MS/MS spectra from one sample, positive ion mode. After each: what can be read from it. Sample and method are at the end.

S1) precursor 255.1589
# DOMINANT
195.1380 [C12H19O2+ (loss of C2H4O2)]
# MINOR
57.0703 [C4H9+] 95.0856 [C7H11+] 109.1012 [C8H13+] 137.0962 [C9H13O+] 139.0754 [C8H11O2+] 149.1326 [C11H17+] 151.1482 [C11H19+] 167.1431 [C11H19O+ (loss of C3H4O3)] 196.1414 232.9282 255.1590 [C14H23O4+ precursor]
# TRACE
81.0699 83.0856 84.9598 89.0598 93.0700 107.0855 111.0804 123.0805 123.1168 125.0961 [C8H13O+] 135.0805 135.1168 151.1120 153.0910 158.9278 175.1482 176.9384 177.1274 191.1430 193.1587 199.0963 204.9334 237.1485 250.9388
Assignment: Ion formula C14H23O4+; adduct and structure open. Confidence 0.99. Elutes at 4.7 min.

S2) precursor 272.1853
# DOMINANT
195.1380 [C12H19O2+ (loss of C2H7NO2)]
# MAJOR
255.1590 [C14H23O4+ (loss of NH3)]
# MINOR
56.9653 57.0704 [C4H9+] 69.0702 [C5H9+] 70.0656 81.0700 [C6H9+] 84.0810 84.9599 86.0965 93.0699 [C7H9+] 95.0857 [C7H11+] 107.0853 [C8H11+] 109.1012 [C8H13+] 139.0754 [C8H11O2+] 149.1325 [C11H17+] 151.1483 [C11H19+] 192.9114 196.1416 208.9551 248.9011 252.1376 254.2117 261.1417
# TRACE
67.0547 72.0810 83.0858 121.1013 123.1169 [C9H15+] 125.0964 135.1170 [C10H15+] 142.1594 167.1431 226.9657 243.1287 245.1646
Assignment: C14H26NO4+; most likely C14H22O4 as [M+NH4]+. No structure assigned. Confidence 0.91. Elutes at 4.7 min.

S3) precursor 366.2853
# DOMINANT
57.0340 [C3H5O+]
# MAJOR
59.0496 [C3H7O+] 157.1225 [C9H17O2+]
# MINOR
81.0701 [C6H9+] 99.0805 [C6H11O+] 115.0754 [C6H11O2+] 117.0910 [C6H13O2+] 307.1873 349.2590 [C18H37O6+ (loss of NH3)]
# TRACE
55.0547 58.0373 67.0546 69.0703 70.0655 72.0810 79.0544 83.0857 84.0808 86.0967 87.0441 93.0699 95.0854 97.0648 101.0961 [C6H13O+] 107.0855 109.1014 114.0663 126.0911 149.1324 150.1359 155.1430 158.1260 175.1335 215.1642 247.1667 307.1513
Assignment: C18H40NO6+; most likely C18H36O6 as [M+NH4]+. No structure assigned. Confidence 0.97. Elutes at 4.7 min.
Possible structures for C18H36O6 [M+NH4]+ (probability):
- 38% C=CCOCC(C)OCC(C)OCC(C)OCC(C)OCC(C)O
- 17% C=CCOC(C)COC(C)COC(C)COC(C)COC(C)CO
- 16% CC1COC(C)COC(C)COC(C)COC(C)COC(C)CO1
- 29% not listed

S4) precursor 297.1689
# DOMINANT
93.0699 [C7H9+] 95.0492 [C6H7O+] 119.0856 [C9H11+] 159.1169 [C12H15+]
# MAJOR
71.0495 [C4H7O+] 91.0543 [C7H7+] 105.0699 [C8H9+] 107.0856 [C8H11+] 117.0699 [C9H9+] 131.0856 [C10H11+] 133.1012 135.1168 [C10H15+] 177.1274 [C12H17O+] 232.9282
# MINOR
57.0704 [C4H9+] 67.0546 [C5H7+] 79.0544 [C6H7+] 81.0701 [C6H9+] 83.0494 [C5H7O+] 84.9599 85.0649 [C5H9O+] 95.0855 [C7H11+] 97.0648 [C6H9O+] 109.0648 [C7H9O+] 111.0804 [C7H11O+] 121.0648 [C8H9O+] 135.0805 [C9H11O+] 144.0933 204.9332 214.9172 250.9387 297.1664 [C16H25O5+ precursor]
# TRACE
57.0339 [C3H5O+] 121.1012 [C9H13+] 123.0803 [C8H11O+] 160.1204
Assignment: Level 4: C16H24O5 | [M+H]+. Elutes at 4.7 min.

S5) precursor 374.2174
# DOMINANT
119.0856 [C9H11+] 159.1169 [C12H15+] 177.1274 [C12H17O+]
# MAJOR
93.0699 [C7H9+] 95.0491 [C6H7O+] 133.1012 135.1168 [C10H15+]
# MINOR
67.0545 [C5H7+] 71.0494 [C4H7O+] 79.0544 [C6H7+] 81.0700 [C6H9+] 85.0649 [C5H9O+] 91.0542 [C7H7+] 95.0855 [C7H11+] 97.0648 [C6H9O+] 105.0699 [C8H9+] 107.0855 [C8H11+] 111.0804 [C7H11O+] 114.0662 117.0698 [C9H9+] 121.0648 [C8H9O+] 131.0855 [C10H11+] 135.0806 [C9H11O+] 160.1202 178.1308 237.1485 [C14H21O3+] 297.1692 [C16H25O5+ (loss of C2H7NO2)]
# TRACE
57.0340 83.0493 109.0648 [C7H9O+] 120.0888 121.1012 123.0804 144.0934 149.1325 195.1377
Assignment: C18H32NO7+; most likely C18H28O7 as [M+NH4]+. No structure assigned. Confidence 0.99. Elutes at 4.7 min.

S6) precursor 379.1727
# DOMINANT
319.1514 [C16H24NaO5+ (loss of C2H4O2)] 379.1729 [C18H28NaO7+ precursor]
# MINOR
93.0699 [C7H9+] 119.0855 [C9H11+] 131.0856 [C10H11+] 133.1012 135.1168 [C10H15+] 159.1169 [C12H15+] 177.1275 [C12H17O+] 199.1092 [C12H16NaO+] 259.1302 [C14H20NaO3+] 320.1548
# TRACE
67.0545 71.0494 [C4H7O+] 79.0544 81.0700 [C6H9+] 83.0493 85.0649 91.0542 [C7H7+] 95.0491 95.0854 97.0648 [C6H9O+] 99.0803 105.0700 [C8H9+] 107.0856 [C8H11+] 109.0648 111.0805 [C7H11O+] 117.0699 [C9H9+] 121.0649 121.1011 135.0807 149.1326 160.1199 237.1480 260.1331 297.1689
Assignment: C18H28NaO7+; most likely C18H28O7 as [M+Na]+. No structure assigned. Confidence 0.97. Elutes at 4.7 min.

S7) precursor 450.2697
# DOMINANT
85.0649 [C5H9O+]
# MAJOR
95.0855 [C7H11+] 119.0855 [C9H11+] 133.1012 175.1483 [C13H19+] 193.1588 [C13H21O+] 391.2086
# MINOR
67.0545 [C5H7+] 69.0702 [C5H9+] 70.0653 71.0495 [C4H7O+] 79.0542 [C6H7+] 81.0700 [C6H9+] 84.0808 86.0966 89.0597 [C4H9O2+] 91.0541 [C7H7+] 93.0700 [C7H9+] 105.0701 [C8H9+] 107.0856 [C8H11+] 109.1012 [C8H13+] 111.0803 [C7H11O+] 121.1010 [C9H13+] 133.0855 143.1071 [C8H15O2+] 147.1168 [C11H15+] 149.1324 [C11H17+] 253.1795 [C15H25O3+] 271.1666 313.2017 [C17H29O5+] 331.1868 385.1359 386.1412 403.1431 414.3012 447.3474
Assignment: C21H40NO9+; most likely C21H36O9 as [M+NH4]+. No structure assigned. Confidence 0.92. Elutes at 4.8 min.

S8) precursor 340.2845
# DOMINANT
340.2852 [C20H38NO3+ precursor]
# MINOR
55.0547 [C4H7+] 69.0702 [C5H9+] 70.0655 [C4H8N+] 72.0811 [C4H10N+] 81.0701 [C6H9+] 83.0858 [C6H11+] 86.0965 [C5H12N+] 87.0442 [C4H7O2+] 95.0856 [C7H11+] 114.1278 [C7H16N+] 128.1435 [C8H18N+] 140.1435 [C9H18N+] 143.1066 [C8H15O2+] 198.1490 [C11H20NO2+] 226.1806 [C13H24NO2+] 271.1214 281.1729 289.1331
# TRACE
67.0546 [C5H7+] 81.0336 [C5H5O+] 84.0811 [C5H10N+] 93.0700 [C7H9+] 97.1013 [C7H13+] 107.0857 [C8H11+] 109.1012 [C8H13+] 126.0914 [C7H12NO+] 139.0732 168.1018 [C9H14NO2+] 172.1333 [C9H18NO2+] 182.1542 [C11H20NO+] 185.0273 204.9338 221.1517 272.1527 295.2257 [C18H31O3+ (loss of C2H7N)]
Assignment: Ion formula C20H38NO3+; adduct and structure open. Confidence 1.00. Elutes at 4.8 min.
Possible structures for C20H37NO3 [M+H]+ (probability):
- 16% Rociverine, CCN(CC)CC(C)OC(=O)C1CCCCC1(O)C1CCCCC1
- 4% 4-(ethylamino)-13-hydroxyoctadeca-9,11-dienoic acid, CCCCCC(O)C=CC=CCCCCC(CCC(=O)O)NCC
- 80% not listed

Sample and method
Organism or sample type: Homo sapiens
Acquired on: Q Exactive
Study design: Untargeted metabolomics of stool from healthy participants, part of a study of eating behavior development.
Material: stool
Extract: ethanol-water (9:1)
Method: C18 RP-UHPLC, Q Exactive, positive mode
Clinical group: healthy
Title: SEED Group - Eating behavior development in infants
Tags: Metabolomics
Repository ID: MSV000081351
